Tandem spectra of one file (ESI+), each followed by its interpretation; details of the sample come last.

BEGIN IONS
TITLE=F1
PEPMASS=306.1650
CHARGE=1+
86.1001 81
102.0545 71 C4H8NO2+
113.0606 56 C6H9O2+
129.0676 191 C5H9N2O2+
132.1030 262 C6H14NO2+
133.1035 84
147.0728 128
173.1275 81 C8H17N2O2+
175.0707 999 C6H11N2O4+
175.1281 51
176.0716 95
183.1126 60 C9H15N2O2+
211.1131 48
219.1331 134 C9H19N2O4+ loss of C3H5NO2
219.1719 59 C10H23N2O3+ loss of C2HNO3
220.1366 65
235.0121 45
270.1442 69 C12H20N3O4+ loss of 2 H2O
271.1664 50
288.1544 190 C12H22N3O5+ loss of H2O
290.1572 48
306.1664 579 precursor
END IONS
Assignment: C12H24N3O6+; most likely C12H23N3O6 as [M+H]+. No structure assigned. Likely class: Polypeptides. RT 0.9 min.
Possible structures for C12H23N3O6 [M+H]+ (probability): Ser-Ser-Leu, CC(C)CC(NC(=O)C(CO)NC(=O)C(N)CO)C(=O)O 0.30 | Ser-Ser-Ile, CCC(C)C(NC(=O)C(CO)NC(=O)C(N)CO)C(=O)O 0.11 | not listed 0.59

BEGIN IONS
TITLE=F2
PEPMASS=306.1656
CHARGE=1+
86.0984 128 C5H12N+
102.0534 69 C4H8NO2+
114.0599 73
129.0653 155 C5H9N2O2+
129.0818 71
132.1021 429 C6H14NO2+
133.1053 110
147.0749 197 C5H11N2O3+
173.1268 82 C8H17N2O2+
175.0726 999 C6H11N2O4+
176.0762 117
183.1134 75 C9H15N2O2+
201.1234 80 C9H17N2O3+
218.0413 69
219.1337 290 C9H19N2O4+ loss of C3H5NO2
229.1207 99 C10H17N2O4+ loss of C2H7NO2
243.1534 80
287.1089 80
288.1570 230 C12H22N3O5+ loss of H2O
289.1518 71
289.1856 71
306.1676 758 precursor
END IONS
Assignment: C12H24N3O6+; most likely C12H23N3O6 as [M+H]+. No structure assigned. RT 0.9 min.
Possible structures for C12H23N3O6 [M+H]+ (probability): Ser-Ser-Leu, CC(C)CC(NC(=O)C(CO)NC(=O)C(N)CO)C(=O)O 0.30 | Ser-Ser-Ile, CCC(C)C(NC(=O)C(CO)NC(=O)C(N)CO)C(=O)O 0.11 | not listed 0.59

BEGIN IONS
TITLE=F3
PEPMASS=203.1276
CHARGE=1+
111.0637 256
111.0822 460 C7H11O+ loss of C3H8O3
157.0963 345
157.1229 469 C9H17O2+ loss of CH2O2
185.1207 221
203.1269 999 precursor
END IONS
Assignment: Composition C10H19O4+; not identified further. RT 3.9 min.
Possible structures for C10H18O4 [M+H]+ (probability): 2,3-dihydroxypropyl hept-4-enoate, CCC=CCCC(=O)OCC(O)CO 0.09 | 3-(2-methoxy-2-oxoethyl)-5-methylhexanoic acid, COC(=O)CC(CC(=O)O)CC(C)C 0.05 | not listed 0.86

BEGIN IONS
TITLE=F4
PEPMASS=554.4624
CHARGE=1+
89.0596 112
99.1170 68 C7H15+
133.0865 290
135.1103 48
169.1952 74 C12H25+
177.1133 111
211.2449 65
222.1302 39
239.1528 43
256.2576 39
261.1601 40
283.1755 62 C12H27O7+
299.2969 62 C19H39O2+
316.7238 47
327.1999 238 C14H31O8+
343.3213 49
344.3184 54
449.3810 43 C25H53O6+
493.3891 43
537.4349 545 C29H61O8+ loss of NH3
538.4373 248
554.4604 999 precursor
END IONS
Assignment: Composition C29H64NO8+; not identified further. Likely class: Organooxygen compounds. RT 7.6 min.

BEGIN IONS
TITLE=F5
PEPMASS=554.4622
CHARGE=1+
86.1137 38
89.0593 173
117.0902 39 C6H13O2+
133.0851 285
134.0913 70
139.1468 44 C10H19+
177.1117 61
213.2248 38
299.2961 59 C19H39O2+
327.2004 156 C14H31O8+
328.2068 59
343.3123 52
343.3329 85
344.3230 46
438.0900 39
472.3736 39
534.6642 54
537.4369 428 C29H61O8+ loss of NH3
537.9849 43
538.4364 165 C28H60NO8+ loss of CH4
539.4423 79
554.4618 999 precursor
END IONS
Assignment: Composition C29H64NO8+; not identified further. This ion alone may not settle the call. RT 7.7 min.

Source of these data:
Species: Homo sapiens
Mass spectrometer: maXis
Sample metadata: clinical group: healthy; method: reverse phase C18, positive ESI, Maxis Impact II; material: skin swab, lower back; time: Week 6
Dataset: Lululemon clothes study
